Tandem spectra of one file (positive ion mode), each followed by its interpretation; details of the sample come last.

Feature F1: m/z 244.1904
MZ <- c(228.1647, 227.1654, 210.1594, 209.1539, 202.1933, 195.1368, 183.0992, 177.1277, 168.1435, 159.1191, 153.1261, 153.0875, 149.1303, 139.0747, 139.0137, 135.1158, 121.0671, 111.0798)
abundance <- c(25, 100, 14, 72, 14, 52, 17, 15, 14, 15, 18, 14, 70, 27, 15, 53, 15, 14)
ion <- c(NA, "C13H23O3+ (NH3 lost)", NA, "C13H21O2+ (H2O + NH3 lost)", NA, "C12H19O2+ (CH7NO lost)", NA, "C12H17O+ (CH9NO2 lost)", NA, NA, "C10H17O+ (C3H9NO2 lost)", NA, NA, NA, NA, "C10H15+ (C3H11NO3 lost)", NA, "C7H11O+ (C6H15NO2 lost)")
Result: Composition C13H26NO3+; not identified further. Estimated probability 0.97. tR 152 s.
Possible structures for C13H22O3 [M+NH4]+ (probability): 0.21 Methyl dihydrojasmonate, CCCCCC1C(=O)CCC1CC(=O)OC; 0.79 none of these

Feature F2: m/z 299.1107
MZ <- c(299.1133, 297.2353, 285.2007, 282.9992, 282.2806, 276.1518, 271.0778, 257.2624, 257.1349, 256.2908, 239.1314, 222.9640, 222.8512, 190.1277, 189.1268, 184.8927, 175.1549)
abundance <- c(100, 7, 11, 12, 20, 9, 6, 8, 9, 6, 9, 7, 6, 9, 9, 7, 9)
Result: Unassigned. tR 449 s.

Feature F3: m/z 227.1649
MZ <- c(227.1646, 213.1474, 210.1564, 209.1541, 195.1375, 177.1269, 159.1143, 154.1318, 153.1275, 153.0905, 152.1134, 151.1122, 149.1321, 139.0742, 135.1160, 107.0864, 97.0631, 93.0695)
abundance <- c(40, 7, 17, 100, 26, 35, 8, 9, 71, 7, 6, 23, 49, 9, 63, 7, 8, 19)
ion <- c("C13H23O3+ precursor", "C12H21O3+ (CH2 lost)", NA, "C13H21O2+ (H2O lost)", "C12H19O2+ (CH4O lost)", "C12H17O+ (CH6O2 lost)", NA, NA, "C10H17O+ (C3H6O2 lost)", "C9H13O2+ (C4H10O lost)", NA, "C10H15O+ (C3H8O2 lost)", "C11H17+ (C2H6O3 lost)", "C8H11O2+ (C5H12O lost)", "C10H15+ (C3H8O3 lost)", "C8H11+ (C5H12O3 lost)", NA, "C7H9+ (C6H14O3 lost)")
Result: Composition C13H23O3+; not identified further. Estimated probability 1.00. tR 86 s.

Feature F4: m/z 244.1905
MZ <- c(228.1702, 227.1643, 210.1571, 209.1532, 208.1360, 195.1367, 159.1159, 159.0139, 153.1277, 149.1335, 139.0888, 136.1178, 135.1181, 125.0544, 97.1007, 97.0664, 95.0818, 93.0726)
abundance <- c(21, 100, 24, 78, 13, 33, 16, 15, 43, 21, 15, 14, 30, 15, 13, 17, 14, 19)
ion <- c(NA, "C13H23O3+ (NH3 lost)", NA, "C13H21O2+ (H2O + NH3 lost)", NA, "C12H19O2+ (CH7NO lost)", "C12H15+ (CH11NO3 lost)", NA, "C10H17O+ (C3H9NO2 lost)", "C11H17+ (C2H9NO3 lost)", NA, NA, "C10H15+ (C3H11NO3 lost)", NA, "C7H13+ (C6H13NO3 lost)", NA, NA, NA)
Result: Composition C13H26NO3+; not identified further. Estimated probability 0.97. tR 154 s.

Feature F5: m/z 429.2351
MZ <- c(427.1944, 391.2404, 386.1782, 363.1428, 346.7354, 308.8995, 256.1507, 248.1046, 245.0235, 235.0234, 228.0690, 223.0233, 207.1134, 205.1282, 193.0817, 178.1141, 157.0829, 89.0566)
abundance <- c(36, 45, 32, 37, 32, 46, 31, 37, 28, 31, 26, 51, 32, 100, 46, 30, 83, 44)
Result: Unknown. tR 205 s.

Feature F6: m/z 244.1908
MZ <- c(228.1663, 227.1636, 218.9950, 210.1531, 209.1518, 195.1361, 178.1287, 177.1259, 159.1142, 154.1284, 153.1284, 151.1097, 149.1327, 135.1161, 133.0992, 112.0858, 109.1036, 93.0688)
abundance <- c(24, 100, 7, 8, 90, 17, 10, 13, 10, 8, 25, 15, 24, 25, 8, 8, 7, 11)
ion <- c(NA, "C13H23O3+ (NH3 lost)", NA, NA, "C13H21O2+ (H2O + NH3 lost)", "C12H19O2+ (CH7NO lost)", NA, "C12H17O+ (CH9NO2 lost)", NA, NA, "C10H17O+ (C3H9NO2 lost)", NA, "C11H17+ (C2H9NO3 lost)", "C10H15+ (C3H11NO3 lost)", NA, NA, NA, "C7H9+ (C6H17NO3 lost)")
Result: Composition C13H26NO3+; not identified further. Estimated probability 0.94. tR 117 s.

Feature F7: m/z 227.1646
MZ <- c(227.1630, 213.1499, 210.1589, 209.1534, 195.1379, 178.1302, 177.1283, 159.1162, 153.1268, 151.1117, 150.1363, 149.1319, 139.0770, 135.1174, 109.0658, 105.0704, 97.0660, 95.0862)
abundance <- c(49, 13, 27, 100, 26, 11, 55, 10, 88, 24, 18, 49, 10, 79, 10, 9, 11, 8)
ion <- c("C13H23O3+ precursor", "C12H21O3+ (CH2 lost)", NA, "C13H21O2+ (H2O lost)", "C12H19O2+ (CH4O lost)", NA, "C12H17O+ (CH6O2 lost)", "C12H15+ (CH8O3 lost)", "C10H17O+ (C3H6O2 lost)", "C10H15O+ (C3H8O2 lost)", NA, "C11H17+ (C2H6O3 lost)", NA, "C10H15+ (C3H8O3 lost)", "C7H9O+ (C6H14O2 lost)", "C8H9+ (C5H14O3 lost)", "C6H9O+ (C7H14O2 lost)", "C7H11+ (C6H12O3 lost)")
Result: Composition C13H23O3+; not identified further. Estimated probability 1.00. tR 189 s.

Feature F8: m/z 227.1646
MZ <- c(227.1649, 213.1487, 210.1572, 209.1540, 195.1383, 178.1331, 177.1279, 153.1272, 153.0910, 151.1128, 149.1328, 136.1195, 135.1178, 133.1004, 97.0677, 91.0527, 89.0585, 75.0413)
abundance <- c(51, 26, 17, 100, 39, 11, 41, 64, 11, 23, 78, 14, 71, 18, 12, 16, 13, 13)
ion <- c("C13H23O3+ precursor", "C12H21O3+ (CH2 lost)", NA, "C13H21O2+ (H2O lost)", "C12H19O2+ (CH4O lost)", NA, "C12H17O+ (CH6O2 lost)", "C10H17O+ (C3H6O2 lost)", "C9H13O2+ (C4H10O lost)", "C10H15O+ (C3H8O2 lost)", "C11H17+ (C2H6O3 lost)", NA, "C10H15+ (C3H8O3 lost)", "C10H13+ (C3H10O3 lost)", NA, NA, NA, NA)
Result: Composition C13H23O3+; not identified further. Estimated probability 1.00. tR 188 s.

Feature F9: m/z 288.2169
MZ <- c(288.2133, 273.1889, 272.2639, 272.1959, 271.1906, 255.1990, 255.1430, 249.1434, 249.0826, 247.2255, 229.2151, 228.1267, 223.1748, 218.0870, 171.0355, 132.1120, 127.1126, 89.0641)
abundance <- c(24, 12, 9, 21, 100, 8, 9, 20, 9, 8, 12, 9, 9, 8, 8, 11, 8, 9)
ion <- c("C15H30NO4+ precursor", NA, NA, NA, "C15H27O4+ (NH3 lost)", NA, NA, NA, NA, NA, "C14H29O2+ (CHNO2 lost)", NA, NA, NA, NA, NA, "C8H15O+ (C7H15NO3 lost)", NA)
Result: Composition C15H30NO4+; not identified further. Estimated probability 0.92. tR 54 s.

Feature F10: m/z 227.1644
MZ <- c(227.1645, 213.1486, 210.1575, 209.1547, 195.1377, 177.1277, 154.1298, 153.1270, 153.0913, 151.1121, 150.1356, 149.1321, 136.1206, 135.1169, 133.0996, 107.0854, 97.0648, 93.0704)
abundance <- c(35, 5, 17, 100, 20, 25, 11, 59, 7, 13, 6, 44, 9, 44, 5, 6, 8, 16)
ion <- c("C13H23O3+ precursor", "C12H21O3+ (CH2 lost)", NA, "C13H21O2+ (H2O lost)", "C12H19O2+ (CH4O lost)", "C12H17O+ (CH6O2 lost)", NA, "C10H17O+ (C3H6O2 lost)", "C9H13O2+ (C4H10O lost)", "C10H15O+ (C3H8O2 lost)", NA, "C11H17+ (C2H6O3 lost)", NA, "C10H15+ (C3H8O3 lost)", "C10H13+ (C3H10O3 lost)", "C8H11+ (C5H12O3 lost)", "C6H9O+ (C7H14O2 lost)", "C7H9+ (C6H14O3 lost)")
Result: Composition C13H23O3+; not identified further. Estimated probability 1.00. tR 321 s.

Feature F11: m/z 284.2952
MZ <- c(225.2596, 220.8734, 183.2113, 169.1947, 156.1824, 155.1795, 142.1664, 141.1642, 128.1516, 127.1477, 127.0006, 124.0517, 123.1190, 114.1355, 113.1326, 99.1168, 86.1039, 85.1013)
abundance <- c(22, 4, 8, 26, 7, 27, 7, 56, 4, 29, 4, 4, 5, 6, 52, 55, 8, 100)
ion <- c(NA, NA, "C13H27+ (C5H11NO lost)", "C12H25+ (C6H13NO lost)", NA, "C11H23+ (C7H15NO lost)", NA, "C10H21+ (C8H17NO lost)", NA, "C9H19+ (C9H19NO lost)", NA, NA, NA, NA, "C8H17+ (C10H21NO lost)", "C7H15+ (C11H23NO lost)", NA, "C6H13+ (C12H25NO lost)")
Result: Composition C18H38NO+; not identified further. Estimated probability 0.99. tR 497 s.

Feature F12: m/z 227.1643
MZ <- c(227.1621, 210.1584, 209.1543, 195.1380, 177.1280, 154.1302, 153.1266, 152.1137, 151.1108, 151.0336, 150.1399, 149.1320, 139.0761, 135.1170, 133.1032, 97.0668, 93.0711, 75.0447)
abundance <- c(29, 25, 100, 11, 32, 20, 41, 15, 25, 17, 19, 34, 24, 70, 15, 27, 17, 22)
ion <- c("C13H23O3+ precursor", NA, "C13H21O2+ (H2O lost)", "C12H19O2+ (CH4O lost)", "C12H17O+ (CH6O2 lost)", NA, "C10H17O+ (C3H6O2 lost)", NA, "C10H15O+ (C3H8O2 lost)", NA, NA, "C11H17+ (C2H6O3 lost)", "C8H11O2+ (C5H12O lost)", "C10H15+ (C3H8O3 lost)", NA, NA, "C7H9+ (C6H14O3 lost)", "C3H7O2+ (C10H16O lost)")
Result: Composition C13H23O3+; not identified further. Estimated probability 1.00. tR 258 s.

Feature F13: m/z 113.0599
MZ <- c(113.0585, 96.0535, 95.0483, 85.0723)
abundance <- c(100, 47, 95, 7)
ion <- c("C6H9O2+ precursor", NA, "C6H7O+ (H2O lost)", NA)
Result: Composition C6H9O2+; not identified further. Estimated probability 0.94. tR 194 s.
Possible structures (probability): 0.04 1,2-Cyclohexanedione, O=C1CCCCC1=O as [M+H]+; 0.04 2-methyl-3,4-dihydropyran-1-ium-5-ol, CC1=[O+]C=C(O)CC1 as [M+H]+; 0.03 2,5-dimethylfuran-1-ium-2-olate, CC1=[O+]C(C)([O-])C=C1 as [M+H]+; 0.89 none of these

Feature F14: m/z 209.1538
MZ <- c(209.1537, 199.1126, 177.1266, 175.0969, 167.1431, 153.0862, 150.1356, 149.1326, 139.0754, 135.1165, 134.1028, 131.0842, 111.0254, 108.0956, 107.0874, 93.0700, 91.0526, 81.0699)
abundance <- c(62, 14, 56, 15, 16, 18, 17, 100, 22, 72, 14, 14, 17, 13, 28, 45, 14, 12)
ion <- c("C13H21O2+ precursor", NA, "C12H17O+ (CH4O lost)", NA, "C11H19O+ (C2H2O lost)", NA, NA, "C11H17+ (C2H4O2 lost)", "C8H11O2+ (C5H10 lost)", "C10H15+ (C3H6O2 lost)", NA, "C10H11+ (C3H10O2 lost)", NA, NA, NA, "C7H9+ (C6H12O2 lost)", NA, "C6H9+ (C7H12O2 lost)")
Result: Composition C13H21O2+; not identified further. Estimated probability 1.00. tR 87 s.
Possible structures for C13H22O3 [M+H-H2O]+ (probability): 0.24 Methyl dihydrojasmonate, CCCCCC1C(=O)CCC1CC(=O)OC; 0.76 none of these

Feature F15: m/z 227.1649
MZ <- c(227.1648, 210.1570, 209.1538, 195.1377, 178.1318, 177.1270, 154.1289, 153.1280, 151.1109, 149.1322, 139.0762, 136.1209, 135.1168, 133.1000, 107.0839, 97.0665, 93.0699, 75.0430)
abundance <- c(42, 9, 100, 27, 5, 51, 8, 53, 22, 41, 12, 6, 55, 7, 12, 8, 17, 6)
ion <- c("C13H23O3+ precursor", NA, "C13H21O2+ (H2O lost)", "C12H19O2+ (CH4O lost)", NA, "C12H17O+ (CH6O2 lost)", NA, "C10H17O+ (C3H6O2 lost)", "C10H15O+ (C3H8O2 lost)", "C11H17+ (C2H6O3 lost)", "C8H11O2+ (C5H12O lost)", NA, "C10H15+ (C3H8O3 lost)", "C10H13+ (C3H10O3 lost)", NA, NA, "C7H9+ (C6H14O3 lost)", "C3H7O2+ (C10H16O lost)")
Result: Composition C13H23O3+; not identified further. Estimated probability 1.00. tR 51 s.

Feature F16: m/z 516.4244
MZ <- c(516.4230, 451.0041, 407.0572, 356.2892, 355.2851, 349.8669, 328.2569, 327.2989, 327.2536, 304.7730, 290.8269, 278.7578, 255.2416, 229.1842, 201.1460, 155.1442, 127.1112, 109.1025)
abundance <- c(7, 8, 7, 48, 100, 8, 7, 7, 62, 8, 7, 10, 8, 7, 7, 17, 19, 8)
ion <- c("C29H58NO6+ precursor", NA, NA, NA, "C21H39O4+ (C8H19NO2 lost)", NA, NA, NA, "C19H35O4+ (C10H23NO2 lost)", NA, NA, NA, NA, NA, NA, "C10H19O+", "C8H15O+", "C8H13+")
Result: Ion C29H58NO6+, likely [M+NH4]+ of C29H54O6; structure open. Class: Glycerolipids. Estimated probability 0.95. tR 586 s.

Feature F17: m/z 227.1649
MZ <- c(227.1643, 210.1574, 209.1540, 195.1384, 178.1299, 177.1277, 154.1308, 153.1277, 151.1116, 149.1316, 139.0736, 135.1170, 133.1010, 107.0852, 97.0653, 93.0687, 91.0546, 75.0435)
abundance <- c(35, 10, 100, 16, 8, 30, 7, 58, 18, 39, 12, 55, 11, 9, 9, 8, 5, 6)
ion <- c("C13H23O3+ precursor", NA, "C13H21O2+ (H2O lost)", "C12H19O2+ (CH4O lost)", NA, "C12H17O+ (CH6O2 lost)", NA, "C10H17O+ (C3H6O2 lost)", "C10H15O+ (C3H8O2 lost)", "C11H17+ (C2H6O3 lost)", NA, "C10H15+ (C3H8O3 lost)", "C10H13+ (C3H10O3 lost)", "C8H11+ (C5H12O3 lost)", "C6H9O+ (C7H14O2 lost)", "C7H9+ (C6H14O3 lost)", "C7H7+ (C6H16O3 lost)", "C3H7O2+ (C10H16O lost)")
Result: Composition C13H23O3+; not identified further. Estimated probability 1.00. tR 83 s.

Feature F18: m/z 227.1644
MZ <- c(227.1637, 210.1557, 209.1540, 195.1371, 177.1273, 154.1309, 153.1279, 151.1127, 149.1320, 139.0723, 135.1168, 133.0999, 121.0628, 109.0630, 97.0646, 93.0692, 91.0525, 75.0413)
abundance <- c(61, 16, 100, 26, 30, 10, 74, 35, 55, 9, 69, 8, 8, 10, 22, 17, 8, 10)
ion <- c("C13H23O3+ precursor", NA, "C13H21O2+ (H2O lost)", "C12H19O2+ (CH4O lost)", "C12H17O+ (CH6O2 lost)", NA, "C10H17O+ (C3H6O2 lost)", "C10H15O+ (C3H8O2 lost)", "C11H17+ (C2H6O3 lost)", NA, "C10H15+ (C3H8O3 lost)", "C10H13+ (C3H10O3 lost)", NA, NA, "C6H9O+ (C7H14O2 lost)", "C7H9+ (C6H14O3 lost)", NA, NA)
Result: Composition C13H23O3+; not identified further. Estimated probability 1.00. tR 191 s.

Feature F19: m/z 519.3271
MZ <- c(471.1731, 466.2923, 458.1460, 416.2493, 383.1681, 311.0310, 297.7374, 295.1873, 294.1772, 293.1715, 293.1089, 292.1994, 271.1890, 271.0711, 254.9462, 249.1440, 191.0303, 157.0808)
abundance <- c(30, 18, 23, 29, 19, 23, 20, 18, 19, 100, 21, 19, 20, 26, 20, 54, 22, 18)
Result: No confident match or formula. tR 173 s.

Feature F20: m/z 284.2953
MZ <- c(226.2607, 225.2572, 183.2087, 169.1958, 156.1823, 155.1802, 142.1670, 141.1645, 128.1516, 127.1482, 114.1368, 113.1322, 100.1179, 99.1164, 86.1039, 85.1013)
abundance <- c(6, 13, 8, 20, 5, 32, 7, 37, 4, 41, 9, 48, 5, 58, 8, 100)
ion <- c(NA, "C16H33+ (C2H5NO lost)", NA, "C12H25+ (C6H13NO lost)", NA, "C11H23+ (C7H15NO lost)", NA, "C10H21+ (C8H17NO lost)", NA, "C9H19+ (C9H19NO lost)", NA, "C8H17+ (C10H21NO lost)", NA, "C7H15+ (C11H23NO lost)", NA, "C6H13+ (C12H25NO lost)")
Result: Composition C18H38NO+; not identified further. Estimated probability 0.99. tR 498 s.

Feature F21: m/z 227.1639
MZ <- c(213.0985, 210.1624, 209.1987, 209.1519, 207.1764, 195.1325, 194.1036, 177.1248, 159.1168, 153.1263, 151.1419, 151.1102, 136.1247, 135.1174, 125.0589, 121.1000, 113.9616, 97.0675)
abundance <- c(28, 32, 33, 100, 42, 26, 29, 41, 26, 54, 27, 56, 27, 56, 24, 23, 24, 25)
ion <- c(NA, NA, NA, "C13H21O2+ (H2O lost)", NA, NA, NA, NA, "C12H15+ (CH8O3 lost)", "C10H17O+ (C3H6O2 lost)", NA, "C10H15O+ (C3H8O2 lost)", NA, "C10H15+ (C3H8O3 lost)", "C7H9O2+ (C6H14O lost)", "C9H13+ (C4H10O3 lost)", NA, NA)
Result: Composition C13H23O3+; not identified further. Estimated probability 0.99. tR 395 s.
Possible structures for C13H22O3 [M+H]+ (probability): 0.24 Methyl dihydrojasmonate, CCCCCC1C(=O)CCC1CC(=O)OC; 0.05 CCCCC1OC2CC(CC(=O)OC)C1C2; 0.04 COC(=O)CC12CCC(C)(C(O)C1)C2(C)C; 0.67 none of these

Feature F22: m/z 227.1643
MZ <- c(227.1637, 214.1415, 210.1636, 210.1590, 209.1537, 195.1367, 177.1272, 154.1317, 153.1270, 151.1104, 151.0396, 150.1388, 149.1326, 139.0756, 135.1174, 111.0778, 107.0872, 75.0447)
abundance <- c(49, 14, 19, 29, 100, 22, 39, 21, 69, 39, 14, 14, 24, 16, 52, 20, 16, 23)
ion <- c("C13H23O3+ precursor", NA, NA, NA, "C13H21O2+ (H2O lost)", "C12H19O2+ (CH4O lost)", "C12H17O+ (CH6O2 lost)", NA, "C10H17O+ (C3H6O2 lost)", "C10H15O+ (C3H8O2 lost)", NA, NA, "C11H17+ (C2H6O3 lost)", "C8H11O2+ (C5H12O lost)", "C10H15+ (C3H8O3 lost)", NA, NA, "C3H7O2+ (C10H16O lost)")
Result: Composition C13H23O3+; not identified further. Estimated probability 1.00. tR 291 s.

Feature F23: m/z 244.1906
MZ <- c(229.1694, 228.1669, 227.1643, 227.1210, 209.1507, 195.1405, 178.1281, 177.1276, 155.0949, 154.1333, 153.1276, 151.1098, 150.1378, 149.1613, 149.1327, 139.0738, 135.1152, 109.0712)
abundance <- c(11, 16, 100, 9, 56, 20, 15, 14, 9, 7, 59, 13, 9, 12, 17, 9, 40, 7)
ion <- c(NA, NA, "C13H23O3+ (NH3 lost)", NA, NA, NA, NA, "C12H17O+ (CH9NO2 lost)", NA, NA, "C10H17O+ (C3H9NO2 lost)", NA, NA, NA, "C11H17+ (C2H9NO3 lost)", NA, NA, NA)
Result: Composition C13H26NO3+; not identified further. Estimated probability 0.98. tR 120 s.

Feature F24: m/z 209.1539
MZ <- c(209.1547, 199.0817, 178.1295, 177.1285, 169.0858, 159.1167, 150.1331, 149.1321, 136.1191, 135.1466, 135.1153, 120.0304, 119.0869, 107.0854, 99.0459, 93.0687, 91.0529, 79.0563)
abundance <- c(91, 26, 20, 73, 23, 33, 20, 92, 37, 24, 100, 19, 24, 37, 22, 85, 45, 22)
ion <- c("C13H21O2+ precursor", NA, NA, "C12H17O+ (CH4O lost)", NA, "C12H15+ (CH6O2 lost)", NA, "C11H17+ (C2H4O2 lost)", NA, NA, "C10H15+ (C3H6O2 lost)", NA, NA, "C8H11+ (C5H10O2 lost)", NA, "C7H9+ (C6H12O2 lost)", "C7H7+ (C6H14O2 lost)", NA)
Result: Composition C13H21O2+; not identified further. Estimated probability 1.00. tR 85 s.
Possible structures for C13H22O3 [M+H-H2O]+ (probability): 0.30 Methyl dihydrojasmonate, CCCCCC1C(=O)CCC1CC(=O)OC; 0.70 none of these

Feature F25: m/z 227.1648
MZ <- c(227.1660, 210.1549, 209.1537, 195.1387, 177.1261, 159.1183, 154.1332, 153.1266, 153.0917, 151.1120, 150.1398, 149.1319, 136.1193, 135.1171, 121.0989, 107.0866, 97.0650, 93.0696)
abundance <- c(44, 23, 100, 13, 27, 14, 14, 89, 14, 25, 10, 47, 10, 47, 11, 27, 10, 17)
ion <- c("C13H23O3+ precursor", NA, "C13H21O2+ (H2O lost)", "C12H19O2+ (CH4O lost)", "C12H17O+ (CH6O2 lost)", NA, NA, "C10H17O+ (C3H6O2 lost)", "C9H13O2+ (C4H10O lost)", "C10H15O+ (C3H8O2 lost)", NA, "C11H17+ (C2H6O3 lost)", NA, "C10H15+ (C3H8O3 lost)", NA, "C8H11+ (C5H12O3 lost)", "C6H9O+ (C7H14O2 lost)", "C7H9+ (C6H14O3 lost)")
Result: Composition C13H23O3+; not identified further. Estimated probability 1.00. tR 323 s.

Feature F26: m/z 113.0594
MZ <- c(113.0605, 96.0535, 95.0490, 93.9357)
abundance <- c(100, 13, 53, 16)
ion <- c("C6H9O2+ precursor", NA, "C6H7O+ (H2O lost)", NA)
Result: Ion C6H9O2+, likely [M+H]+ of C6H8O2; structure open. Estimated probability 0.90. tR 187 s.
Possible structures for C6H8O2 [M+H]+ (probability): 0.25 Parasorbic acid, CC1CC=CC(=O)O1; 0.04 1,2-Dihydrocatechol, OC1C=CC=CC1O; 0.71 none of these

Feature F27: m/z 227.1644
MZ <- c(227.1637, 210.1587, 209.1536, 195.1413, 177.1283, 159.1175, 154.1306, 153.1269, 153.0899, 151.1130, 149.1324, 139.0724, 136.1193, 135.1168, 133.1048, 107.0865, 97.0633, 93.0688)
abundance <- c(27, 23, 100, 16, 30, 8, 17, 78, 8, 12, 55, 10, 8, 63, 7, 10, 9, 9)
ion <- c("C13H23O3+ precursor", NA, "C13H21O2+ (H2O lost)", NA, "C12H17O+ (CH6O2 lost)", "C12H15+ (CH8O3 lost)", NA, "C10H17O+ (C3H6O2 lost)", "C9H13O2+ (C4H10O lost)", "C10H15O+ (C3H8O2 lost)", "C11H17+ (C2H6O3 lost)", NA, NA, "C10H15+ (C3H8O3 lost)", NA, "C8H11+ (C5H12O3 lost)", "C6H9O+ (C7H14O2 lost)", "C7H9+ (C6H14O3 lost)")
Result: Composition C13H23O3+; not identified further. Estimated probability 1.00. tR 151 s.

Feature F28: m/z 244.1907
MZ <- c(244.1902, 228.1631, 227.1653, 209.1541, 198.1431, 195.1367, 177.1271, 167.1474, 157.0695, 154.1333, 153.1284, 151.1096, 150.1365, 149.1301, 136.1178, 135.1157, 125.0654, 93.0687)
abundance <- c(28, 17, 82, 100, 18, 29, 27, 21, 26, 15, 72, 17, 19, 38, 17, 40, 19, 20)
ion <- c("C13H26NO3+ precursor", NA, "C13H23O3+ (NH3 lost)", "C13H21O2+ (H2O + NH3 lost)", NA, "C12H19O2+ (CH7NO lost)", "C12H17O+ (CH9NO2 lost)", NA, NA, NA, "C10H17O+ (C3H9NO2 lost)", NA, NA, NA, NA, "C10H15+ (C3H11NO3 lost)", NA, "C7H9+ (C6H17NO3 lost)")
Result: Composition C13H26NO3+; not identified further. Estimated probability 0.97. tR 191 s.
Possible structures for C13H22O3 [M+NH4]+ (probability): 0.24 Methyl dihydrojasmonate, CCCCCC1C(=O)CCC1CC(=O)OC; 0.05 methyl 3-(3-ethyl-6-methyl-2-oxocyclohexyl)propanoate, CCC1CCC(C)C(CCC(=O)OC)C1=O; 0.71 none of these

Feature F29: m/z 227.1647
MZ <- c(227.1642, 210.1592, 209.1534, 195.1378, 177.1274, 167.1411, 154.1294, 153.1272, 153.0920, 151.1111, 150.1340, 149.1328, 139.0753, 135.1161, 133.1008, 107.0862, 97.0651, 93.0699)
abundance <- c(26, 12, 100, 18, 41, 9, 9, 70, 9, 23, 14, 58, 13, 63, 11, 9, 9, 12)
ion <- c("C13H23O3+ precursor", NA, "C13H21O2+ (H2O lost)", "C12H19O2+ (CH4O lost)", "C12H17O+ (CH6O2 lost)", NA, NA, "C10H17O+ (C3H6O2 lost)", "C9H13O2+ (C4H10O lost)", "C10H15O+ (C3H8O2 lost)", NA, "C11H17+ (C2H6O3 lost)", "C8H11O2+ (C5H12O lost)", "C10H15+ (C3H8O3 lost)", "C10H13+ (C3H10O3 lost)", "C8H11+ (C5H12O3 lost)", "C6H9O+ (C7H14O2 lost)", "C7H9+ (C6H14O3 lost)")
Result: Composition C13H23O3+; not identified further. Estimated probability 1.00. May be an in-source fragment of F23. tR 118 s.

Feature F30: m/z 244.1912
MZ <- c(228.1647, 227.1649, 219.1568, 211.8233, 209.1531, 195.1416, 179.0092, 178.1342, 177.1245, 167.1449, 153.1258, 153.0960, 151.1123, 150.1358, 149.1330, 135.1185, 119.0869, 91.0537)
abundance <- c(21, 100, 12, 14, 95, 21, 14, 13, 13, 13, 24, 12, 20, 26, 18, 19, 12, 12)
ion <- c(NA, "C13H23O3+ (NH3 lost)", NA, NA, "C13H21O2+ (H2O + NH3 lost)", NA, NA, NA, NA, NA, "C10H17O+ (C3H9NO2 lost)", NA, "C10H15O+ (C3H11NO2 lost)", NA, "C11H17+ (C2H9NO3 lost)", NA, NA, "C7H7+ (C6H19NO3 lost)")
Result: Composition C13H26NO3+; not identified further. Estimated probability 0.92. tR 187 s.

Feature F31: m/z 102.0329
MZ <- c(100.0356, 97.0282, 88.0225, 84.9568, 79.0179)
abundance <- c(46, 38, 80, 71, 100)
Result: Not annotated. tR 255 s.

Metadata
Species named by the depositors: Homo sapiens
Mass spectrometer: maXis
Sample metadata: material: personal beauty product; method: UPLC-Q-TOF maXis positive mode
Dataset: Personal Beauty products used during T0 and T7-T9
